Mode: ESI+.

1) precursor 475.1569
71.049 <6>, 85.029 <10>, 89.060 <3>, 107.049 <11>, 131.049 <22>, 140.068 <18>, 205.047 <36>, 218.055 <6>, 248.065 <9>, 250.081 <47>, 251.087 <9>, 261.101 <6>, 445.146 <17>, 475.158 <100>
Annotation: Likely formula C22H28O10 ([M+Na]+, ion C22H28NaO10+). Elutes at 2.4 min.
Assigned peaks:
- 475.158 C22H28NaO10+ precursor
- 445.146 C21H26NaO9+
- 205.047 C9H10NaO4+
- 131.049 C9H7O+
- 107.049 C7H7O+
- 89.060 C4H9O2+
- 85.029 C4H5O2+
- 71.049 C4H7O+

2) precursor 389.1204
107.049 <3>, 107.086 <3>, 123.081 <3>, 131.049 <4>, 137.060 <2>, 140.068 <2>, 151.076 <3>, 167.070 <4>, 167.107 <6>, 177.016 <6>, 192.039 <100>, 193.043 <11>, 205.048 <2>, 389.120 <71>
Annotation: Likely formula C18H22O8 ([M+Na]+, ion C18H22NaO8+). Elutes at 2.4 min.
Candidates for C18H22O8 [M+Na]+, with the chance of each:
- COc1cc(C(O)C(CO)Oc2c(OC)cc(O)cc2OC)ccc1O (0.14)
- COc1cc(C(O)COc2c(OC)cc(O)cc2OC)cc(OC)c1O (in silico) (0.03)
- something else (0.83)
Assigned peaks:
- 389.120 C18H22NaO8+ precursor
- 177.016 C7H6NaO4+
- 167.107 C10H15O2+
- 167.070 C9H11O3+
- 131.049 C9H7O+

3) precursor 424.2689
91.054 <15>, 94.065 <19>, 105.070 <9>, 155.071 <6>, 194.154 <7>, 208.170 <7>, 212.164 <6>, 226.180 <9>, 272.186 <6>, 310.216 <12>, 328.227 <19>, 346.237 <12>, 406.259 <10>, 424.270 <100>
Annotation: Likely formula C23H37NO6 ([M+H]+, ion C23H38NO6+). Elutes at 2.5 min.
Assigned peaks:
- 424.270 C23H38NO6+ precursor
- 406.259 C23H36NO5+
- 346.237 C21H32NO3+
- 328.227 C21H30NO2+
- 310.216 C21H28NO+
- 272.186 C14H26NO4+
- 226.180 C13H24NO2+
- 212.164 C12H22NO2+
- 208.170 C13H22NO+
- 194.154 C12H20NO+
- 155.071 C8H11O3+
- 105.070 C8H9+
- 94.065 C6H8N+
- 91.054 C7H7+

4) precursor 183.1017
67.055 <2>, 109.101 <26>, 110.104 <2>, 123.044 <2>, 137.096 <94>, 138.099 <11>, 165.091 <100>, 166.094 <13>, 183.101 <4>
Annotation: The ion is C10H15O3+. Elutes at 2.5 min.
Assigned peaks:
- 183.101 C10H15O3+ precursor
- 165.091 C10H13O2+
- 137.096 C9H13O+
- 109.101 C8H13+

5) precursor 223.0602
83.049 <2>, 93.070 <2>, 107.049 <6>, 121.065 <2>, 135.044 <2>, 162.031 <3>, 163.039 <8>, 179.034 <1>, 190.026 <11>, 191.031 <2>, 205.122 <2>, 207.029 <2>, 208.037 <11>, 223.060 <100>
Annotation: The ion is C11H11O5+. Elutes at 2.5 min.
Assigned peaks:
- 223.060 C11H11O5+ precursor
- 207.029 C10H7O5+
- 179.034 C9H7O4+
- 163.039 C9H7O3+
- 135.044 C8H7O2+
- 121.065 C8H9O+
- 107.049 C7H7O+
- 93.070 C7H9+
- 83.049 C5H7O+

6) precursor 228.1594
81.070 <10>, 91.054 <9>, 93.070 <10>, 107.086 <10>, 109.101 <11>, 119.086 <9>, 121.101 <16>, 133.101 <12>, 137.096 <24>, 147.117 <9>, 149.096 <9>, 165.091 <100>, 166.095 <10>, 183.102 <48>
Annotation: Likely formula C12H18O3 ([M+NH4]+, ion C12H22NO3+). Elutes at 2.5 min.
Assigned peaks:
- 183.102 C10H15O3+
- 165.091 C10H13O2+
- 149.096 C10H13O+
- 147.117 C11H15+
- 137.096 C9H13O+
- 119.086 C9H11+
- 109.101 C8H13+
- 107.086 C8H11+
- 93.070 C7H9+
- 91.054 C7H7+
- 81.070 C6H9+

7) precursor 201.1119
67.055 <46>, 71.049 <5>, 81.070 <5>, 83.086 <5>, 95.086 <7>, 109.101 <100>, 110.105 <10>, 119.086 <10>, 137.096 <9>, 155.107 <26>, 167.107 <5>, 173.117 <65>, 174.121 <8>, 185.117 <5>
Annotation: The ion is C10H17O4+. May be an in-source fragment. Elutes at 2.5 min.
Assigned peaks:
- 173.117 C9H17O3+
- 155.107 C9H15O2+
- 137.096 C9H13O+
- 119.086 C9H11+
- 109.101 C8H13+
- 95.086 C7H11+
- 83.086 C6H11+
- 81.070 C6H9+
- 71.049 C4H7O+
- 67.055 C5H7+

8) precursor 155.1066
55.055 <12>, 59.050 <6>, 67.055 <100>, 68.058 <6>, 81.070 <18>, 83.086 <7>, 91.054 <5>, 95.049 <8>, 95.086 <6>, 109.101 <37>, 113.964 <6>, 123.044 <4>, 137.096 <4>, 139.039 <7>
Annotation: The ion is C9H15O2+. May be an in-source fragment. Co-elutes with scan 7, which gives this ion as a fragment: possibly formed in the source. Elutes at 2.5 min.
Assigned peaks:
- 137.096 C9H13O+
- 109.101 C8H13+
- 95.086 C7H11+
- 95.049 C6H7O+
- 91.054 C7H7+
- 83.086 C6H11+
- 81.070 C6H9+
- 67.055 C5H7+
- 59.050 C3H7O+
- 55.055 C4H7+

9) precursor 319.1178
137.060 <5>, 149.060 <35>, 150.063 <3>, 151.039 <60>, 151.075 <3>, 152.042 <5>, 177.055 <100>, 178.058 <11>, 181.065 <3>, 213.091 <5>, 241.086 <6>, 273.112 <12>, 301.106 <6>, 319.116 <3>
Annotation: Likely formula C17H18O6 ([M+H]+, ion C17H19O6+). Elutes at 2.5 min.
Candidates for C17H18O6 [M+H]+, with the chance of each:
- COc1cc(C(=O)C(CO)c2ccc(O)c(OC)c2)ccc1O (0.41)
- Erone, COc1cc(C(=O)C(CO)Oc2ccccc2OC)ccc1O (0.18)
- COc1ccc(C(=O)C(O)Cc2ccc(O)c(OC)c2)c(O)c1 (0.07)
- COc1ccc(O)c(C(=O)C(CO)c2ccc(OC)c(O)c2)c1 (0.04)
- something else (0.30)
Assigned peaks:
- 319.116 C17H19O6+ precursor
- 301.106 C17H17O5+
- 273.112 C16H17O4+
- 241.086 C15H13O3+
- 213.091 C14H13O2+
- 177.055 C10H9O3+
- 151.039 C8H7O3+
- 149.060 C9H9O2+
- 137.060 C8H9O2+

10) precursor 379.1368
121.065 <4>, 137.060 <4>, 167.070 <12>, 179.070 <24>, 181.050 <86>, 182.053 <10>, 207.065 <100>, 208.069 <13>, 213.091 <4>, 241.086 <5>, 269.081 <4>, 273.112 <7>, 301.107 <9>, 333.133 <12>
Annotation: Likely formula C19H22O8 ([M+H]+, ion C19H23O8+). Elutes at 2.5 min.
Candidates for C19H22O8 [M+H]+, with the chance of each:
- COc1cc(C(=O)C(CO)c2cc(OC)c(O)c(OC)c2)cc(OC)c1O (0.18)
- COc1cc(C(=O)C(CO)Oc2c(OC)cccc2OC)cc(OC)c1O (0.07)
- something else (0.75)
Assigned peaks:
- 333.133 C18H21O6+
- 301.107 C17H17O5+
- 273.112 C16H17O4+
- 269.081 C16H13O4+
- 241.086 C15H13O3+
- 207.065 C11H11O4+
- 181.050 C9H9O4+
- 179.070 C10H11O3+
- 167.070 C9H11O3+
- 137.060 C8H9O2+
- 121.065 C8H9O+

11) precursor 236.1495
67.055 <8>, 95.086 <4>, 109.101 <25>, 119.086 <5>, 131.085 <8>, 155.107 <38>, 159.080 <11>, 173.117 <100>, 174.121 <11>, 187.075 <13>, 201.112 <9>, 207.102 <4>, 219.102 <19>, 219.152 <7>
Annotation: Likely formula C10H18O5 ([M+NH4]+, ion C10H22NO5+). Elutes at 2.5 min.
Candidates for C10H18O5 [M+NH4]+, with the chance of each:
- 2-Hydroxydecanedioic acid, O=C(O)CCCCCCCC(O)C(=O)O (0.32)
- something else (0.68)
Assigned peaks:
- 201.112 C10H17O4+
- 173.117 C9H17O3+
- 155.107 C9H15O2+
- 119.086 C9H11+
- 109.101 C8H13+
- 95.086 C7H11+
- 67.055 C5H7+

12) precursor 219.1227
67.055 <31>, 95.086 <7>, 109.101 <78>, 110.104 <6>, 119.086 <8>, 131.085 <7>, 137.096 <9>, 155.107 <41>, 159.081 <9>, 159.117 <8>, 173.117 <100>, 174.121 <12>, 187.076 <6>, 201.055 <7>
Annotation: Likely formula C10H18O5 ([M+H]+, ion C10H19O5+). Elutes at 2.5 min.
Candidates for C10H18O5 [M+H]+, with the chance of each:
- 2-Hydroxydecanedioic acid, O=C(O)CCCCCCCC(O)C(=O)O (0.44)
- something else (0.56)
Assigned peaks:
- 173.117 C9H17O3+
- 155.107 C9H15O2+
- 137.096 C9H13O+
- 119.086 C9H11+
- 109.101 C8H13+
- 95.086 C7H11+
- 67.055 C5H7+

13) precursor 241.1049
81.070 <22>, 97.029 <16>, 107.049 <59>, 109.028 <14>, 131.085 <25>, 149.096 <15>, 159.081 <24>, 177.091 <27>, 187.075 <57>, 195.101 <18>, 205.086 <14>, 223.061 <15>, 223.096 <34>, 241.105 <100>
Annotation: Likely formula C10H18O5 ([M+Na]+, ion C10H18NaO5+). Another ion of the same compound would help confirm this. Elutes at 2.5 min.
Assigned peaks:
- 241.105 C10H18NaO5+ precursor
- 195.101 C9H16NaO3+
- 149.096 C10H13O+
- 131.085 C10H11+
- 109.028 C6H5O2+
- 107.049 C7H7O+
- 97.029 C5H5O2+
- 81.070 C6H9+

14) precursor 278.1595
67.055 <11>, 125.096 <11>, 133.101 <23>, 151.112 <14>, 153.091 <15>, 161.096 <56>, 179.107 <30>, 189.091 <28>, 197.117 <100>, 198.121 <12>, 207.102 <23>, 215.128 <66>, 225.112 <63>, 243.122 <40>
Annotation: Likely formula C12H20O6 ([M+NH4]+, ion C12H24NO6+). Elutes at 2.6 min.
Candidates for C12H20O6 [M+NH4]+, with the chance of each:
- O=C(O)CCCCCCCC(=O)CC(O)C(=O)O (in silico) (0.14)
- 8-[(2S,4S)-2,4-dihydroxy-3-oxooxolan-2-yl]octanoic acid, O=C(O)CCCCCCCC1(O)OCC(O)C1=O (0.09)
- something else (0.77)
Assigned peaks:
- 243.122 C12H19O5+
- 225.112 C12H17O4+
- 215.128 C11H19O4+
- 207.102 C12H15O3+
- 197.117 C11H17O3+
- 189.091 C12H13O2+
- 179.107 C11H15O2+
- 161.096 C11H13O+
- 153.091 C9H13O2+
- 151.112 C10H15O+
- 125.096 C8H13O+
- 67.055 C5H7+

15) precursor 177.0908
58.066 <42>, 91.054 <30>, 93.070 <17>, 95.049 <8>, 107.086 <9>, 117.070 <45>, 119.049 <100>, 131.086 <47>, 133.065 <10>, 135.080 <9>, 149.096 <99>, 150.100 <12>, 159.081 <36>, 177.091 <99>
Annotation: The ion is C11H13O2+. Elutes at 2.6 min.
Assigned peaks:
- 177.091 C11H13O2+ precursor
- 159.081 C11H11O+
- 149.096 C10H13O+
- 135.080 C9H11O+
- 133.065 C9H9O+
- 131.086 C10H11+
- 119.049 C8H7O+
- 117.070 C9H9+
- 107.086 C8H11+
- 95.049 C6H7O+
- 93.070 C7H9+
- 91.054 C7H7+

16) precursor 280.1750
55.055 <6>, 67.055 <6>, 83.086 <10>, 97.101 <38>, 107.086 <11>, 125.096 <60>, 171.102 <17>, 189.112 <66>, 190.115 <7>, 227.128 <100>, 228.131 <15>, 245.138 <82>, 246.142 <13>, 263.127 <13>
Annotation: Likely formula C12H22O6 ([M+NH4]+, ion C12H26NO6+). Elutes at 2.7 min.
Assigned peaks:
- 245.138 C12H21O5+
- 227.128 C12H19O4+
- 189.112 C9H17O4+
- 171.102 C9H15O3+
- 125.096 C8H13O+
- 107.086 C8H11+
- 97.101 C7H13+
- 83.086 C6H11+
- 67.055 C5H7+
- 55.055 C4H7+

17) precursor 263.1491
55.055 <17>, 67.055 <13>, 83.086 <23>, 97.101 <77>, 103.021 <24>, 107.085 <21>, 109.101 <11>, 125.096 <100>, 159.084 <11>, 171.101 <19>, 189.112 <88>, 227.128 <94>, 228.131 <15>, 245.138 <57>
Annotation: Tentative: MG 9:1;O2 (C12H22O6, [M+H]+). The places of the oxygens and of any double bond are not determined. Belongs to monoacylglycerol. Elutes at 2.7 min.
Assigned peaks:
- 245.138 C12H21O5+
- 227.128 C12H19O4+
- 189.112 C9H17O4+
- 171.101 C9H15O3+
- 125.096 C8H13O+
- 109.101 C8H13+
- 107.085 C8H11+
- 97.101 C7H13+
- 83.086 C6H11+
- 67.055 C5H7+
- 55.055 C4H7+

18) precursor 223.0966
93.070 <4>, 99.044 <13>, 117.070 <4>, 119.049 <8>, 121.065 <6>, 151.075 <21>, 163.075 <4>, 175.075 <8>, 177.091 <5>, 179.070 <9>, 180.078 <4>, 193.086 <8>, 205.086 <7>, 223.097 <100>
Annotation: The ion is C12H15O4+. Elutes at 2.7 min.
Assigned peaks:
- 223.097 C12H15O4+ precursor
- 205.086 C12H13O3+
- 193.086 C11H13O3+
- 179.070 C10H11O3+
- 177.091 C11H13O2+
- 175.075 C11H11O2+
- 163.075 C10H11O2+
- 151.075 C9H11O2+
- 121.065 C8H9O+
- 119.049 C8H7O+
- 117.070 C9H9+
- 99.044 C5H7O2+
- 93.070 C7H9+

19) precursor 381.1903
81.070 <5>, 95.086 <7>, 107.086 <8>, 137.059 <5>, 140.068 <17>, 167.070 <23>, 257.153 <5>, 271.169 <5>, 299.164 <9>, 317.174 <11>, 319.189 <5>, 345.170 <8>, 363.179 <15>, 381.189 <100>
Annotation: Likely formula C20H28O7 ([M+H]+, ion C20H29O7+). Elutes at 2.7 min.
Assigned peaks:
- 381.189 C20H29O7+ precursor
- 363.179 C20H27O6+
- 345.170 C20H25O5+
- 319.189 C19H27O4+
- 317.174 C19H25O4+
- 299.164 C19H23O3+
- 271.169 C18H23O2+
- 257.153 C17H21O2+
- 167.070 C9H11O3+
- 137.059 C8H9O2+
- 107.086 C8H11+
- 95.086 C7H11+
- 81.070 C6H9+

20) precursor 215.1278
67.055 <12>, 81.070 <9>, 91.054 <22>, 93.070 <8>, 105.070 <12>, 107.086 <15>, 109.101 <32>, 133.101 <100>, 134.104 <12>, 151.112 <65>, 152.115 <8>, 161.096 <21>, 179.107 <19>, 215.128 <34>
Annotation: Tentative: 2-Undecenedioic acid (C11H18O4, [M+H]+), O=C(O)C=CCCCCCCCC(=O)O, or a close isomer. Shorthand FA 11:2;O2. (Lipids and lipid-like molecules / Fatty Acyls). Elutes at 2.7 min.
Assigned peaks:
- 215.128 C11H19O4+ precursor
- 151.112 C10H15O+
- 109.101 C8H13+
- 107.086 C8H11+
- 105.070 C8H9+
- 93.070 C7H9+
- 91.054 C7H7+
- 81.070 C6H9+

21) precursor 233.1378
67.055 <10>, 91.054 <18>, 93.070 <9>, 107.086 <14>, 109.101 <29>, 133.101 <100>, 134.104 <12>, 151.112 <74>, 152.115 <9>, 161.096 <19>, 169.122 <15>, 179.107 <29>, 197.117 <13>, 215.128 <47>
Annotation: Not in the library, but it fragments like Hydroxysebacic acid (O=C(O)CCCCCCC(O)CC(=O)O) offset by +14.0157 = +CH2. So [M+H]+ of C11H20O5. Suggests one more CH2 (methylated form or homolog). The link is tentative. Elutes at 2.7 min.
Assigned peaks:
- 215.128 C11H19O4+
- 197.117 C11H17O3+
- 179.107 C11H15O2+
- 169.122 C10H17O2+
- 161.096 C11H13O+
- 151.112 C10H15O+
- 109.101 C8H13+
- 107.086 C8H11+
- 93.070 C7H9+
- 91.054 C7H7+
- 67.055 C5H7+

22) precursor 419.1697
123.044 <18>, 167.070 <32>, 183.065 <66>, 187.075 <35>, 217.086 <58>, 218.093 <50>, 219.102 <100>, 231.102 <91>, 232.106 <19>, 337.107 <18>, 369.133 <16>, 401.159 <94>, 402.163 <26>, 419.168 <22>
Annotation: Likely formula C22H26O8 ([M+H]+, ion C22H27O8+). Elutes at 2.7 min.
Candidates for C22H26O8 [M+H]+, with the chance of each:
- syringaresinol, COc1cc(C2OCC3C(c4cc(OC)c(O)c(OC)c4)OCC23)cc(OC)c1O (0.30)
- COc1cc2c(c(OC)c1O)C1c3c(cc(OC)c(O)c3OC)OCC(C2)C1CO (0.08)
- COc1cc2c(c(OC)c1O)OCC1Cc3cc(OC)c(O)c(OC)c3C2C1CO (0.04)
- something else (0.58)
Assigned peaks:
- 419.168 C22H27O8+ precursor
- 401.159 C22H25O7+
- 369.133 C21H21O6+
- 337.107 C20H17O5+
- 231.102 C14H15O3+
- 219.102 C13H15O3+
- 217.086 C13H13O3+
- 187.075 C12H11O2+
- 183.065 C9H11O4+
- 167.070 C9H11O3+
- 123.044 C7H7O2+

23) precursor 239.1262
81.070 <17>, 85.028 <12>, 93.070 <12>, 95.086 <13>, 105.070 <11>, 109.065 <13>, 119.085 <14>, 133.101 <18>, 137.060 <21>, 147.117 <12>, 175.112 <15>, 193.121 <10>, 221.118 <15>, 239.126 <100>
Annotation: The ion is C13H19O4+. Elutes at 2.7 min.
Assigned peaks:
- 239.126 C13H19O4+ precursor
- 221.118 C13H17O3+
- 193.121 C12H17O2+
- 175.112 C12H15O+
- 147.117 C11H15+
- 137.060 C8H9O2+
- 119.085 C9H11+
- 109.065 C7H9O+
- 105.070 C8H9+
- 95.086 C7H11+
- 93.070 C7H9+
- 85.028 C4H5O2+
- 81.070 C6H9+

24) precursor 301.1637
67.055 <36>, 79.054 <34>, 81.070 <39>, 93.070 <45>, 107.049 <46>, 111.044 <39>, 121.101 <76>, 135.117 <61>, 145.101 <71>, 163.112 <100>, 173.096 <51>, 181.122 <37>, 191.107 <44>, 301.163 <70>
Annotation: The ion is C15H25O6+. Elutes at 2.7 min.
Assigned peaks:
- 301.163 C15H25O6+ precursor
- 191.107 C12H15O2+
- 181.122 C11H17O2+
- 173.096 C12H13O+
- 163.112 C11H15O+
- 145.101 C11H13+
- 135.117 C10H15+
- 111.044 C6H7O2+
- 107.049 C7H7O+
- 93.070 C7H9+
- 81.070 C6H9+
- 79.054 C6H7+
- 67.055 C5H7+

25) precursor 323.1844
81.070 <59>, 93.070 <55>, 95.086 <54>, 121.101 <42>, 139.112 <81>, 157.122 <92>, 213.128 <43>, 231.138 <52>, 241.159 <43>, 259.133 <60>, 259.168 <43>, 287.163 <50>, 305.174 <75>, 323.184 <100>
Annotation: Likely formula C18H26O5 ([M+H]+, ion C18H27O5+). Elutes at 2.7 min.
Assigned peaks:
- 323.184 C18H27O5+ precursor
- 305.174 C18H25O4+
- 287.163 C18H23O3+
- 259.168 C17H23O2+
- 259.133 C16H19O3+
- 241.159 C17H21O+
- 231.138 C15H19O2+
- 213.128 C15H17O+
- 157.122 C9H17O2+
- 139.112 C9H15O+
- 95.086 C7H11+
- 93.070 C7H9+
- 81.070 C6H9+

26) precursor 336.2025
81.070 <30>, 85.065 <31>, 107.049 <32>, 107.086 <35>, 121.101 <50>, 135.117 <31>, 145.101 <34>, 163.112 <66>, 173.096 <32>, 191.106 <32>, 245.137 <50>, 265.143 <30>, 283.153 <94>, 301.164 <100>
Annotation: Likely formula C15H26O7 ([M+NH4]+, ion C15H30NO7+). Elutes at 2.7 min.
Assigned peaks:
- 301.164 C15H25O6+
- 283.153 C15H23O5+
- 265.143 C15H21O4+
- 245.137 C12H21O5+
- 191.106 C12H15O2+
- 173.096 C12H13O+
- 163.112 C11H15O+
- 145.101 C11H13+
- 135.117 C10H15+
- 107.086 C8H11+
- 107.049 C7H7O+
- 85.065 C5H9O+
- 81.070 C6H9+

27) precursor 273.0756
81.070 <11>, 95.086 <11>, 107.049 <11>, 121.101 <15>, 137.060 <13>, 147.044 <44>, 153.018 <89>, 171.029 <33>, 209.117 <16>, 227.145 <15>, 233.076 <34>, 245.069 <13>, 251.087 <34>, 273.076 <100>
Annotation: The ion is C15H13O5+. Elutes at 2.8 min.
Candidates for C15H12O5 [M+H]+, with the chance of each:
- Naringenin chalcone, O=C(C=Cc1ccc(O)cc1)c1c(O)cc(O)cc1O (0.10)
- naringenin, O=C1CC(c2ccc(O)cc2)Oc2cc(O)cc(O)c21 (0.07)
- something else (0.83)
Assigned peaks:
- 273.076 C15H13O5+ precursor
- 171.029 C7H7O5+
- 153.018 C7H5O4+
- 147.044 C9H7O2+
- 137.060 C8H9O2+
- 107.049 C7H7O+

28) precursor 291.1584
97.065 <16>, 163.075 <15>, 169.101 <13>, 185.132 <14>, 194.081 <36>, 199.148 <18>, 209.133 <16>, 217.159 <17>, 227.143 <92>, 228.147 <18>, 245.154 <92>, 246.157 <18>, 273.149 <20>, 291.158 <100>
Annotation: The ion is C17H23O4+. Elutes at 2.8 min.
Assigned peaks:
- 291.158 C17H23O4+ precursor
- 273.149 C17H21O3+
- 245.154 C16H21O2+
- 227.143 C16H19O+
- 217.159 C15H21O+
- 209.133 C16H17+
- 199.148 C15H19+
- 185.132 C14H17+
- 169.101 C13H13+
- 163.075 C10H11O2+
- 97.065 C6H9O+

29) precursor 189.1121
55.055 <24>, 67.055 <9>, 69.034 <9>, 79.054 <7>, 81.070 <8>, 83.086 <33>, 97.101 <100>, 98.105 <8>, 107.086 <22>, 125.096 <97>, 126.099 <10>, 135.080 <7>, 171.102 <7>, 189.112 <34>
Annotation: [M+H]+, C9H16O4, O=C(O)CCCCCCCC(=O)O, Azelaic acid [level 2] No standard was run, so an isomer is possible. Class: Fatty Acyls. Elutes at 2.8 min.
Assigned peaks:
- 189.112 C9H17O4+ precursor
- 171.102 C9H15O3+
- 135.080 C9H11O+
- 125.096 C8H13O+
- 107.086 C8H11+
- 97.101 C7H13+
- 83.086 C6H11+
- 81.070 C6H9+
- 79.054 C6H7+
- 69.034 C4H5O+
- 67.055 C5H7+
- 55.055 C4H7+

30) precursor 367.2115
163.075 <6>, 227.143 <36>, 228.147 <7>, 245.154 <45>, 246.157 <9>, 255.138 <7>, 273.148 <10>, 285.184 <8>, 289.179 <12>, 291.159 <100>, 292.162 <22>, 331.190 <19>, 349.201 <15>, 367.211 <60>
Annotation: Likely formula C20H30O6 ([M+H]+, ion C20H31O6+). Elutes at 2.8 min.
Assigned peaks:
- 367.211 C20H31O6+ precursor
- 349.201 C20H29O5+
- 331.190 C20H27O4+
- 291.159 C17H23O4+
- 289.179 C18H25O3+
- 285.184 C19H25O2+
- 273.148 C17H21O3+
- 255.138 C17H19O2+
- 245.154 C16H21O2+
- 163.075 C10H11O2+

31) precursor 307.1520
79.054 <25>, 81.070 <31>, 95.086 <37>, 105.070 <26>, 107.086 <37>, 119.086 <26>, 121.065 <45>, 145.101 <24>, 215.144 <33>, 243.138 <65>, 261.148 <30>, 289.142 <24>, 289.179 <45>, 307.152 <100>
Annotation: The ion is C17H23O5+. Elutes at 2.8 min.
Candidates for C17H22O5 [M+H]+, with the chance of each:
- Tenulin, CC1CC2OC(=O)C3(C)C2C(OC3(C)O)C2(C)C(=O)C=CC12 (0.16)
- something else (0.84)
Assigned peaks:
- 307.152 C17H23O5+ precursor
- 289.142 C17H21O4+
- 261.148 C16H21O3+
- 243.138 C16H19O2+
- 215.144 C15H19O+
- 145.101 C11H13+
- 121.065 C8H9O+
- 119.086 C9H11+
- 107.086 C8H11+
- 105.070 C8H9+
- 95.086 C7H11+
- 81.070 C6H9+
- 79.054 C6H7+

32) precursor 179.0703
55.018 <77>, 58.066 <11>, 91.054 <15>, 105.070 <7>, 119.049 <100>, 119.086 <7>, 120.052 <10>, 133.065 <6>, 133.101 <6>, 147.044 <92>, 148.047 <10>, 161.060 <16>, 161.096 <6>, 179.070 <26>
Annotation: The ion is C10H11O3+. Elutes at 2.8 min.
Assigned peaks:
- 179.070 C10H11O3+ precursor
- 161.060 C10H9O2+
- 147.044 C9H7O2+
- 133.065 C9H9O+
- 119.049 C8H7O+
- 105.070 C8H9+
- 91.054 C7H7+
- 55.018 C3H3O+

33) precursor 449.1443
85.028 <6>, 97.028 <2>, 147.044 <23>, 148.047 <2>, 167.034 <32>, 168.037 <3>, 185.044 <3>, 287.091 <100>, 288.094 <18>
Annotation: Likely formula C22H24O10 ([M+H]+, ion C22H25O10+). Likely class: Flavonoids. Elutes at 2.8 min.
Candidates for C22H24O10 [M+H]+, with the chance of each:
- Sakuranin, COc1cc2c(c(OC3OC(CO)C(O)C(O)C3O)c1)C(=O)CC(c1ccc(O)cc1)O2 (0.35)
- COc1cc(O)c2c(c1)OC(c1ccc(OC3OC(CO)C(O)C(O)C3O)cc1)CC2=O (0.12)
- something else (0.53)
Assigned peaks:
- 287.091 C16H15O5+
- 167.034 C8H7O4+
- 147.044 C9H7O2+
- 85.028 C4H5O2+

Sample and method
Organism: Mus musculus
Mass spectrometer: Q Exactive
Study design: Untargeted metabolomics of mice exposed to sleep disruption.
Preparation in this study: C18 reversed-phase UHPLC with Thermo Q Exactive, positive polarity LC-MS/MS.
Treatment: sleep disruption (group not specified)
Method: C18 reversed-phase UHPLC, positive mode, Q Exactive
Strain: C57BL/6N
Title: ONR MouseStudy
